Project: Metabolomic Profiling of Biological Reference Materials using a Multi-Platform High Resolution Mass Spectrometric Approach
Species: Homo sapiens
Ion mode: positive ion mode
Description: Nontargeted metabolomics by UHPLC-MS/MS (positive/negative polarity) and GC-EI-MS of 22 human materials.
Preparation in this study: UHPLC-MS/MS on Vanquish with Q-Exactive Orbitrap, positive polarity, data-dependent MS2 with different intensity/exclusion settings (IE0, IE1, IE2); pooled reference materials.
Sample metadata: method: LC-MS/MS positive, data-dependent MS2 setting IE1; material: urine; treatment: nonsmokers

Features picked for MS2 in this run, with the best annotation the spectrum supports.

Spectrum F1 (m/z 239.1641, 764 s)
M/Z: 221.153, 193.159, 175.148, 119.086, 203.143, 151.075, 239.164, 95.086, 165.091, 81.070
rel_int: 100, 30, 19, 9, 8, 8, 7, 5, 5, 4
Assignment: C14H23O3+; most likely C14H22O3 as [M+H]+. No structure assigned. Confidence 0.97.
Fragment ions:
- 239.164 = C14H23O3+ (precursor)
- 221.153 = C14H21O2+
- 203.143 = C14H19O+
- 193.159 = C13H21O+
- 175.148 = C13H19+
- 165.091 = C10H13O2+
- 151.075 = C9H11O2+
- 119.086 = C9H11+
- 95.086 = C7H11+
- 81.070 = C6H9+
Possible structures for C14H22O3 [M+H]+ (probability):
- 3,4-Dimethyl-5-pentyl-2-furanpropanoic acid, CCCCCc1oc(CCC(=O)O)c(C)c1C (0.24)
- not listed (0.76)

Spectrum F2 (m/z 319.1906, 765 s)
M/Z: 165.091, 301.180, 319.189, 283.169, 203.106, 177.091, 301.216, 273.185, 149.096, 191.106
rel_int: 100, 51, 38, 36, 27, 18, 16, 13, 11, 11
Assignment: Ion formula C19H27O4+; adduct and structure open. Confidence 1.00.
Fragment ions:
- 319.189 = C19H27O4+ (precursor)
- 301.180 = C19H25O3+
- 283.169 = C19H23O2+
- 273.185 = C18H25O2+
- 203.106 = C13H15O2+
- 191.106 = C12H15O2+
- 177.091 = C11H13O2+
- 165.091 = C10H13O2+
- 149.096 = C10H13O+

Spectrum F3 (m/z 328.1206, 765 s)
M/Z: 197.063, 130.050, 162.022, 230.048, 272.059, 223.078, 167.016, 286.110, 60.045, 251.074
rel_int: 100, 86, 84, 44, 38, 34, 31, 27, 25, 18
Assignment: C15H22NO5S+; most likely C15H21NO5S as [M+H]+. No structure assigned. Class: Carboxylic acids and derivatives. Confidence 0.99.
Fragment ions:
- 286.110 = C13H20NO4S+
- 272.059 = C11H14NO5S+
- 251.074 = C13H15O3S+
- 230.048 = C9H12NO4S+
- 223.078 = C12H15O2S+
- 197.063 = C10H13O2S+
- 167.016 = C8H7O2S+
- 162.022 = C5H8NO3S+
- 130.050 = C5H8NO3+
- 60.045 = C2H6NO+
Possible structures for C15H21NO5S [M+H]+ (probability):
- CC(=O)NC(CSc1cc(O)c(C(C)(C)C)cc1O)C(=O)O (in silico) (0.09)
- CC(=O)NC(CSc1c(O)ccc(O)c1C(C)(C)C)C(=O)O (in silico) (0.03)
- not listed (0.88)

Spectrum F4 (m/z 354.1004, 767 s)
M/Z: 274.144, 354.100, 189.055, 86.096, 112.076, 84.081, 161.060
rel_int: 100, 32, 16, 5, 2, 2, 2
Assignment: C16H20NO6S+; most likely C16H19NO6S as [M+H]+. No structure assigned. Confidence 0.96.
Fragment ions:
- 354.100 = C16H20NO6S+ (precursor)
- 274.144 = C16H20NO3+
- 189.055 = C11H9O3+
- 86.096 = C5H12N+
Possible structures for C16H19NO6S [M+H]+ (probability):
- O=C(C=CC=Cc1ccc(OS(=O)(=O)O)c(O)c1)N1CCCCC1 (in silico) (0.08)
- O=C(C=CC=Cc1ccc(O)c(OS(=O)(=O)O)c1)N1CCCCC1 (in silico) (0.07)
- not listed (0.85)

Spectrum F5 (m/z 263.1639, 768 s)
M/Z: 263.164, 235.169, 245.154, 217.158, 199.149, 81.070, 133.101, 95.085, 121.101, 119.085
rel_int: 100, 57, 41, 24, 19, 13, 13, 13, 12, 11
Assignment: Ion formula C16H23O3+; adduct and structure open. Confidence 1.00.
Fragment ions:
- 263.164 = C16H23O3+ (precursor)
- 245.154 = C16H21O2+
- 235.169 = C15H23O2+
- 217.158 = C15H21O+
- 199.149 = C15H19+
- 133.101 = C10H13+
- 121.101 = C9H13+
- 119.085 = C9H11+
- 95.085 = C7H11+
- 81.070 = C6H9+

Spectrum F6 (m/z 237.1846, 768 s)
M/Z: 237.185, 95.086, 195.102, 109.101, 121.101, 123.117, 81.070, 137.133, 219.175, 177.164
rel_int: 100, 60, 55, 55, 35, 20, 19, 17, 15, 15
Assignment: Ion formula C15H25O2+; adduct and structure open. Confidence 1.00.
Fragment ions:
- 237.185 = C15H25O2+ (precursor)
- 219.175 = C15H23O+
- 177.164 = C13H21+
- 137.133 = C10H17+
- 123.117 = C9H15+
- 121.101 = C9H13+
- 109.101 = C8H13+
- 95.086 = C7H11+
- 81.070 = C6H9+

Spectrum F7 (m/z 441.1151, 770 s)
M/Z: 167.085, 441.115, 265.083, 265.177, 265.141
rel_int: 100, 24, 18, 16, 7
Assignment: Ion formula C21H22NaO9+; adduct and structure open. Confidence 0.95.
Fragment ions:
- 441.115 = C21H22NaO9+ (precursor)
- 265.083 = C15H14NaO3+
- 167.085 = C13H11+

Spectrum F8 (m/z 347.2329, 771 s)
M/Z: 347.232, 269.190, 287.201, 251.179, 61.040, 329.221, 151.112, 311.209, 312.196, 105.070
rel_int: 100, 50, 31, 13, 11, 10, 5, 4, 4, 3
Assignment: C20H31N2O3+; most likely C20H30N2O3 as [M+H]+. No structure assigned. Class: Steroids and steroid derivatives. Confidence 0.92.
Fragment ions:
- 347.232 = C20H31N2O3+ (precursor)
- 329.221 = C20H29N2O2+
- 312.196 = C20H26NO2+
- 287.201 = C19H27O2+
- 269.190 = C19H25O+
- 251.179 = C19H23+
- 151.112 = C10H15O+
- 105.070 = C8H9+
Possible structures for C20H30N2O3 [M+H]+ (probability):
- CC12CC(O)C3C(CCC4=CC(NC(N)=O)CCC43C)C1CCC2=O (0.15)
- not listed (0.85)

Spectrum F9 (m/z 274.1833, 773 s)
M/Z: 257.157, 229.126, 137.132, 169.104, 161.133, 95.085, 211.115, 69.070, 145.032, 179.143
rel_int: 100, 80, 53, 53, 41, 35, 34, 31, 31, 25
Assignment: Ion formula C14H28NO2S+; adduct and structure open. Confidence 0.93.
Fragment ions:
- 257.157 = C14H25O2S+
- 229.126 = C12H21O2S+
- 211.115 = C12H19OS+
- 179.143 = C12H19O+
- 169.104 = C10H17S+
- 161.133 = C12H17+
- 145.032 = C6H9O2S+
- 137.132 = C10H17+
- 95.085 = C7H11+
- 69.070 = C5H9+

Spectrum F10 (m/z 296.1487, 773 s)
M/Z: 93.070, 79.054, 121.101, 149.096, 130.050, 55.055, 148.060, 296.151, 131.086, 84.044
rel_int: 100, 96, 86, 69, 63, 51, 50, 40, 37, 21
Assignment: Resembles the [M+H]+ spectrum of FA 10:3 amide of glutamine (m/z 295.1652); the precursor differs by +O -HN. Ion C15H22NO5+, neutral C15H21NO5. The formula is firmer than the structure.
Fragment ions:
- 296.151 = C15H22NO5+ (precursor)
- 149.096 = C10H13O+
- 148.060 = C5H10NO4+
- 131.086 = C10H11+
- 130.050 = C5H8NO3+
- 121.101 = C9H13+
- 93.070 = C7H9+
- 84.044 = C4H6NO+
- 79.054 = C6H7+
- 55.055 = C4H7+

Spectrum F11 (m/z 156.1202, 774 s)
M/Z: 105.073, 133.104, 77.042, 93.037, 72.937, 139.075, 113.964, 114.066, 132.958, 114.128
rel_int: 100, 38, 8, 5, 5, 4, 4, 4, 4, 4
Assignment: Unassigned.

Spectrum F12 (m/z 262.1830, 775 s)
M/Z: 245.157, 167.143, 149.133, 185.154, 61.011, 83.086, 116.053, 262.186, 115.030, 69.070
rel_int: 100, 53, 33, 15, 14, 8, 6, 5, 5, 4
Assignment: Best ion formula, uncertain: C13H28NO2S+. Confidence 0.66.
Fragment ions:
- 262.186 = C13H28NO2S+ (precursor)
- 245.157 = C13H25O2S+
- 185.154 = C11H21O2+
- 167.143 = C11H19O+
- 149.133 = C11H17+
- 116.053 = C5H10NS+
- 83.086 = C6H11+
- 69.070 = C5H9+
- 61.011 = C2H5S+

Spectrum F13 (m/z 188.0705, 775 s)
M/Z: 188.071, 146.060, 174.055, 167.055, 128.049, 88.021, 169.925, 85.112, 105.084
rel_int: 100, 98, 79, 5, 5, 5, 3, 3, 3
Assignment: Ion formula C11H10NO2+; adduct and structure open. Confidence 1.00.
Fragment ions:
- 188.071 = C11H10NO2+ (precursor)
- 174.055 = C10H8NO2+
- 146.060 = C9H8NO+
- 128.049 = C9H6N+

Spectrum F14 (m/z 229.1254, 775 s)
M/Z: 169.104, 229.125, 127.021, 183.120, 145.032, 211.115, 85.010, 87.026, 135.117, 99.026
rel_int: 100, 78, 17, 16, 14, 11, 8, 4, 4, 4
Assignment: Ion formula C12H21O2S+; adduct and structure open. Confidence 1.00. Co-elutes with F9, which gives this ion as a fragment: possibly formed in the source.
Fragment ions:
- 229.125 = C12H21O2S+ (precursor)
- 211.115 = C12H19OS+
- 183.120 = C11H19S+
- 169.104 = C10H17S+
- 145.032 = C6H9O2S+
- 127.021 = C6H7OS+
- 85.010 = C4H5S+

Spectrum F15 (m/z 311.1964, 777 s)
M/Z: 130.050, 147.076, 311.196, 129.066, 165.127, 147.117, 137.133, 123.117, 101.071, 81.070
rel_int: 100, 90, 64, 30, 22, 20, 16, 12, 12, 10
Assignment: C16H27N2O4+; most likely C16H26N2O4 as [M+H]+. No structure assigned. Class: Carboxylic acids and derivatives. Confidence 0.95.
Fragment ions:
- 311.196 = C16H27N2O4+ (precursor)
- 165.127 = C11H17O+
- 147.117 = C11H15+
- 147.076 = C5H11N2O3+
- 137.133 = C10H17+
- 130.050 = C5H8NO3+
- 129.066 = C5H9N2O2+
- 123.117 = C9H15+
- 101.071 = C4H9N2O+
- 81.070 = C6H9+

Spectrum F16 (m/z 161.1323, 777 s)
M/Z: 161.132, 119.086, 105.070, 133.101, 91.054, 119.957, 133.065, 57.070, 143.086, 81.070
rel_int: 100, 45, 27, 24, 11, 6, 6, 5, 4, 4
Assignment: Ion formula C12H17+; adduct and structure open. Class: Benzene and substituted derivatives. Confidence 1.00.
Fragment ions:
- 161.132 = C12H17+ (precursor)
- 133.101 = C10H13+
- 119.086 = C9H11+
- 105.070 = C8H9+
- 91.054 = C7H7+
- 81.070 = C6H9+
- 57.070 = C4H9+

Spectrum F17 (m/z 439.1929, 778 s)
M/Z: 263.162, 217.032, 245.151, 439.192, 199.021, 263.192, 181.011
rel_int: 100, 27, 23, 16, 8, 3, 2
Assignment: C20H32NaO9+; most likely C20H32O9 as [M+Na]+. No structure assigned. Confidence 0.96.
Fragment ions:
- 439.192 = C20H32NaO9+ (precursor)
- 263.162 = C14H24NaO3+
- 245.151 = C14H22NaO2+
- 217.032 = C6H10NaO7+
- 199.021 = C6H8NaO6+

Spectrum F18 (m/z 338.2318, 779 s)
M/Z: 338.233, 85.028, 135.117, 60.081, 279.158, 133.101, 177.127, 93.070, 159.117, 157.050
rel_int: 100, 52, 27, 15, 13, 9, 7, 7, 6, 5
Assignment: Fragments are those of a acylcarnitine. Mass fits CAR 12:3, C19H31NO4, as [M+H]+.
Fragment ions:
- 338.233 = C19H32NO4+ (precursor)
- 177.127 = C12H17O+
- 159.117 = C12H15+
- 157.050 = C7H9O4+
- 135.117 = C10H15+
- 133.101 = C10H13+
- 93.070 = C7H9+
- 85.028 = C4H5O2+
- 60.081 = C3H10N+

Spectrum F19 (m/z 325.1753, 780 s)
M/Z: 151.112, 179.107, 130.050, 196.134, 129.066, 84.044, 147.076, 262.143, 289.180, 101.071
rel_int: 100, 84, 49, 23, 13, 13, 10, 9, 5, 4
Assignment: C16H25N2O5+; most likely C16H24N2O5 as [M+H]+. No structure assigned. Class: Carboxylic acids and derivatives. Confidence 0.95.
Fragment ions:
- 262.143 = C15H20NO3+
- 196.134 = C11H18NO2+
- 179.107 = C11H15O2+
- 151.112 = C10H15O+
- 147.076 = C5H11N2O3+
- 130.050 = C5H8NO3+
- 129.066 = C5H9N2O2+
- 84.044 = C4H6NO+

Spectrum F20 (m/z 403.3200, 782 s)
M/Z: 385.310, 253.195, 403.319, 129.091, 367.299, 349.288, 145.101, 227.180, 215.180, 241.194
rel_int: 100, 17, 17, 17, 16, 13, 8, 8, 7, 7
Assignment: Ion formula C26H43O3+; adduct and structure open. Class: Steroids and steroid derivatives. Confidence 1.00.
Fragment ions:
- 403.319 = C26H43O3+ (precursor)
- 385.310 = C26H41O2+
- 367.299 = C26H39O+
- 349.288 = C26H37+
- 215.180 = C16H23+
- 145.101 = C11H13+
- 129.091 = C7H13O2+

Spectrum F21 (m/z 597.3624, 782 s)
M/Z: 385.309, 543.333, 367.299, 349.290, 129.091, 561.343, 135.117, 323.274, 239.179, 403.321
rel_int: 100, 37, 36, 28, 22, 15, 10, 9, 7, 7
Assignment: Ion formula C32H53O10+; adduct and structure open. Class: Steroids and steroid derivatives. Confidence 0.99.
Fragment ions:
- 561.343 = C32H49O8+
- 543.333 = C32H47O7+
- 403.321 = C26H43O3+
- 385.309 = C26H41O2+
- 367.299 = C26H39O+
- 323.274 = C24H35+
- 239.179 = C18H23+
- 135.117 = C10H15+
- 129.091 = C7H13O2+

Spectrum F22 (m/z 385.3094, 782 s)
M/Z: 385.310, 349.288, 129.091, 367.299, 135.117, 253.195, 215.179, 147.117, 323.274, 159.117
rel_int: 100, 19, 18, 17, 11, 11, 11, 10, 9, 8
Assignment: Ion formula C26H41O2+; adduct and structure open. Class: Steroids and steroid derivatives. May be an in-source fragment. Confidence 1.00. Co-elutes with F20, which gives this ion as a fragment: possibly formed in the source.
Fragment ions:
- 385.310 = C26H41O2+ (precursor)
- 367.299 = C26H39O+
- 349.288 = C26H37+
- 323.274 = C24H35+
- 253.195 = C19H25+
- 215.179 = C16H23+
- 159.117 = C12H15+
- 147.117 = C11H15+
- 135.117 = C10H15+
- 129.091 = C7H13O2+

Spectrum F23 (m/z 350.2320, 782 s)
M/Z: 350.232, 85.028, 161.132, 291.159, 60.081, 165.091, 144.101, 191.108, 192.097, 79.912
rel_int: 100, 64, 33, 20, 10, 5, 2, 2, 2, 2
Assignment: Ion formula C20H32NO4+; adduct and structure open. Class: Fatty Acyls. Confidence 1.00.
Fragment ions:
- 350.232 = C20H32NO4+ (precursor)
- 291.159 = C17H23O4+
- 165.091 = C10H13O2+
- 161.132 = C12H17+
- 85.028 = C4H5O2+
- 60.081 = C3H10N+

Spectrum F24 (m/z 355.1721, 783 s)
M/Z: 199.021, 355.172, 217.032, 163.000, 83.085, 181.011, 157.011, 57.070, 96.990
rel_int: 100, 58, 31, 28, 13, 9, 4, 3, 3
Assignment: C16H28NaO7+; most likely C16H28O7 as [M+Na]+. No structure assigned. Class: Organooxygen compounds. Confidence 0.99.
Fragment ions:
- 355.172 = C16H28NaO7+ (precursor)
- 217.032 = C6H10NaO7+
- 199.021 = C6H8NaO6+
- 181.011 = C6H6NaO5+
- 157.011 = C4H6NaO5+
- 83.085 = C6H11+
Possible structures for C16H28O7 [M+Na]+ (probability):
- CC1CCC(C(C)C)C(OC2OC(C(=O)O)C(O)C(O)C2O)C1 (0.42)
- not listed (0.58)

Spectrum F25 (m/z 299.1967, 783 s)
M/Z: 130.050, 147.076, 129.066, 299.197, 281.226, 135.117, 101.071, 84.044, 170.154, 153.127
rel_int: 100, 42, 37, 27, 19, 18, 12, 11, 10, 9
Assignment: Ion formula C15H27N2O4+; adduct and structure open. Class: Carboxylic acids and derivatives. Confidence 1.00.
Fragment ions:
- 299.197 = C15H27N2O4+ (precursor)
- 170.154 = C10H20NO+
- 153.127 = C10H17O+
- 147.076 = C5H11N2O3+
- 135.117 = C10H15+
- 130.050 = C5H8NO3+
- 129.066 = C5H9N2O2+
- 101.071 = C4H9N2O+
- 84.044 = C4H6NO+

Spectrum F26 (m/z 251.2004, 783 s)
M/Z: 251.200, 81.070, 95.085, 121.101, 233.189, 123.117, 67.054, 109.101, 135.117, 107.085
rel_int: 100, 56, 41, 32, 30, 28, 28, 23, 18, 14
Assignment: Ion formula C16H27O2+; adduct and structure open. Class: Fatty Acyls. Confidence 1.00.
Fragment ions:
- 251.200 = C16H27O2+ (precursor)
- 233.189 = C16H25O+
- 135.117 = C10H15+
- 123.117 = C9H15+
- 121.101 = C9H13+
- 109.101 = C8H13+
- 107.085 = C8H11+
- 95.085 = C7H11+
- 81.070 = C6H9+
- 67.054 = C5H7+

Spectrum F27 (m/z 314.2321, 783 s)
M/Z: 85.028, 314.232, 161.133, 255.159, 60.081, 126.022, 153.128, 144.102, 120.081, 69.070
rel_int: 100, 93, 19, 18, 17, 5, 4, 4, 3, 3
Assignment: Fragments are those of a acylcarnitine. Mass fits CAR 10:1, C17H31NO4, as [M+H]+.
Fragment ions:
- 314.232 = C17H32NO4+ (precursor)
- 255.159 = C14H23O4+
- 161.133 = C12H17+
- 85.028 = C4H5O2+
- 60.081 = C3H10N+

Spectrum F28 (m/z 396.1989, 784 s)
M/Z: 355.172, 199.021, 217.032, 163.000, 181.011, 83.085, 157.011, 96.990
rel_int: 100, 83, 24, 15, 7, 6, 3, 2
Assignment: Ion formula C18H31NNaO7+; adduct and structure open. This ion alone may not settle the call. Confidence 0.97.
Fragment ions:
- 355.172 = C16H28NaO7+
- 217.032 = C6H10NaO7+
- 199.021 = C6H8NaO6+
- 181.011 = C6H6NaO5+
- 163.000 = C6H4NaO4+
- 83.085 = C6H11+

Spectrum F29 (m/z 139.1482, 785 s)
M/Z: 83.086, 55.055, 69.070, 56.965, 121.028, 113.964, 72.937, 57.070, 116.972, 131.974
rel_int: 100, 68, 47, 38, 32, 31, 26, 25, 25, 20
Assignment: Ion formula C10H19+; adduct and structure open. Confidence 1.00.
Fragment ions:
- 83.086 = C6H11+
- 69.070 = C5H9+
- 57.070 = C4H9+
- 55.055 = C4H7+
Possible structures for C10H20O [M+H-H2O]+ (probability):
- 2,7-dimethyloct-6-en-2-ol, CC(C)=CCCCC(C)(C)O (0.18)
- Menthol(-), CC1CCC(C(C)C)C(O)C1 (0.13)
- Dihydromyrcenol, C=CC(C)CCCC(C)(C)O (0.04)
- 2-methylnon-6-en-2-ol, CCC=CCCCC(C)(C)O (0.04)
- not listed (0.61)

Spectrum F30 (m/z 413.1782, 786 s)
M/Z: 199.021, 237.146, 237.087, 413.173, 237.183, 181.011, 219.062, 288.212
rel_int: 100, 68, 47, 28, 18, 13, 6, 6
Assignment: C18H30NaO9+; most likely C18H30O9 as [M+Na]+. No structure assigned. Confidence 0.95.
Fragment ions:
- 413.173 = C18H30NaO9+ (precursor)
- 237.183 = C13H26NaO2+
- 237.146 = C12H22NaO3+
- 219.062 = C10H12NaO4+
- 199.021 = C6H8NaO6+
- 181.011 = C6H6NaO5+

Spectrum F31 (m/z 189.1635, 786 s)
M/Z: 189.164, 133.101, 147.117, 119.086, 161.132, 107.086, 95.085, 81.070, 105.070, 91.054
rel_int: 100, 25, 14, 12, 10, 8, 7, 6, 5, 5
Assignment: Ion formula C14H21+; adduct and structure open. Confidence 1.00.
Fragment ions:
- 189.164 = C14H21+ (precursor)
- 161.132 = C12H17+
- 147.117 = C11H15+
- 133.101 = C10H13+
- 119.086 = C9H11+
- 107.086 = C8H11+
- 105.070 = C8H9+
- 95.085 = C7H11+
- 91.054 = C7H7+
- 81.070 = C6H9+

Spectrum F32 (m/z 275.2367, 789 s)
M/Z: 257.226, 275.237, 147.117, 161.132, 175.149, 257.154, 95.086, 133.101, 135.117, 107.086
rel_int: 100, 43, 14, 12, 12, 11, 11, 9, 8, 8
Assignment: Ion formula C19H31O+; adduct and structure open. Class: Steroids and steroid derivatives. Confidence 1.00.
Fragment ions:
- 275.237 = C19H31O+ (precursor)
- 257.226 = C19H29+
- 175.149 = C13H19+
- 161.132 = C12H17+
- 147.117 = C11H15+
- 135.117 = C10H15+
- 133.101 = C10H13+
- 107.086 = C8H11+
- 95.086 = C7H11+
Possible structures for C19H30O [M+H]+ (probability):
- Androstenol, CC12C=CCC1C1CCC3CC(O)CCC3(C)C1CC2 (0.38)
- CC12CCC3C(CC=C4CCCCC43C)C1CC(O)C2 (0.12)
- not listed (0.50)

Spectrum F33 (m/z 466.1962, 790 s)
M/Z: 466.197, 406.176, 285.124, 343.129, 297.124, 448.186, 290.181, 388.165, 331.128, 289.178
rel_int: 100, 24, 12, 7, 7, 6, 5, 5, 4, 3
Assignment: C25H28N3O6+; most likely C25H27N3O6 as [M+H]+. No structure assigned. Class: Tetrapyrroles and derivatives. Confidence 0.91.
Fragment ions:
- 466.197 = C25H28N3O6+ (precursor)
- 448.186 = C25H26N3O5+
- 406.176 = C23H24N3O4+
- 388.165 = C23H22N3O3+
- 343.129 = C18H19N2O5+
- 331.128 = C17H19N2O5+
- 297.124 = C17H17N2O3+
- 289.178 = C16H23N3O2+•
- 285.124 = C16H17N2O3+
Possible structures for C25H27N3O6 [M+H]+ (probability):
- Uroerythrin, C=CC1=C(C)C(=O)N=C1C=c1[nH]c(=Cc2[nH]c(O)c(C)c2CCC(=O)O)c(CCC(=O)O)c1C (0.25)
- C=CC1=C(C)C(=Cc2[nH]c(C=C3NC(=O)C(C)=C3CCC(=O)O)c(CCC(=O)O)c2C)NC1=O (0.23)
- not listed (0.52)

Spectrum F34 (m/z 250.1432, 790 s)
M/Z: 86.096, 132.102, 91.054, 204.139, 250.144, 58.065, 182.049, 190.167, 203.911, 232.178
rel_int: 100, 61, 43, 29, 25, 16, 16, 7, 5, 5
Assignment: Ion formula C14H20NO3+; adduct and structure open. Class: Carboxylic acids and derivatives. Confidence 1.00.
Fragment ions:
- 250.144 = C14H20NO3+ (precursor)
- 132.102 = C6H14NO2+
- 91.054 = C7H7+
- 86.096 = C5H12N+
- 58.065 = C3H8N+

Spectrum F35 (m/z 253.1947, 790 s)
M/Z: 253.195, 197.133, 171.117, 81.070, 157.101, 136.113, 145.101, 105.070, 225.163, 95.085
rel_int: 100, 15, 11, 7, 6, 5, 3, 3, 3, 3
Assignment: Ion formula C19H25+; adduct and structure open. Confidence 1.00.
Fragment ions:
- 253.195 = C19H25+ (precursor)
- 197.133 = C15H17+
- 171.117 = C13H15+
- 157.101 = C12H13+
- 145.101 = C11H13+
- 105.070 = C8H9+
- 95.085 = C7H11+
- 81.070 = C6H9+

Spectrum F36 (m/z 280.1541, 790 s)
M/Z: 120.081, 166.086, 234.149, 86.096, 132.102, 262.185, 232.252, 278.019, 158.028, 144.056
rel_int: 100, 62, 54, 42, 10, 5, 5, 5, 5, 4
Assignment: Ion formula C15H22NO4+; adduct and structure open. Class: Carboxylic acids and derivatives. Confidence 1.00.
Fragment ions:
- 234.149 = C14H20NO2+
- 166.086 = C9H12NO2+
- 132.102 = C6H14NO2+
- 120.081 = C8H10N+
- 86.096 = C5H12N+

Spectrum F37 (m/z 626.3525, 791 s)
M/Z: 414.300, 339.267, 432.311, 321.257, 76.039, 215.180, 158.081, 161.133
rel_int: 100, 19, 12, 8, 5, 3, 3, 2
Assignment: C32H52NO11+; most likely C32H51NO11 as [M+H]+. No structure assigned. Class: Steroids and steroid derivatives. Confidence 0.93.
Fragment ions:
- 432.311 = C26H42NO4+
- 414.300 = C26H40NO3+
- 321.257 = C24H33+
- 76.039 = C2H6NO2+
Possible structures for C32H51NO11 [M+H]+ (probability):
- Glycochenodeoxycholic acid 3-glucuronide, CC(CCC(=O)NCC(=O)O)C1CCC2C3C(O)CC4CC(OC5OC(C(=O)O)C(O)C(O)C5O)CCC4(C)C3CCC12C (0.17)
- CC(CCC(=O)NCC(=O)O)C1CCC2C3CCC4CC(OC5OC(C(=O)O)C(O)C(O)C5O)CCC4(C)C3CC(O)C12C (in silico) (0.12)
- not listed (0.71)

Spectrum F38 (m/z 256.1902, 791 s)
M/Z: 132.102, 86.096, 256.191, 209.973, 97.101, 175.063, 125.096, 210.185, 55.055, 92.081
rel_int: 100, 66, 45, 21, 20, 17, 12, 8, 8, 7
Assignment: C14H26NO3+; most likely C14H25NO3 as [M+H]+. No structure assigned. Class: Carboxylic acids and derivatives. Confidence 0.80.
Fragment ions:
- 256.191 = C14H26NO3+ (precursor)
- 210.185 = C13H24NO+
- 132.102 = C6H14NO2+
- 125.096 = C8H13O+
- 97.101 = C7H13+
- 86.096 = C5H12N+
- 55.055 = C4H7+
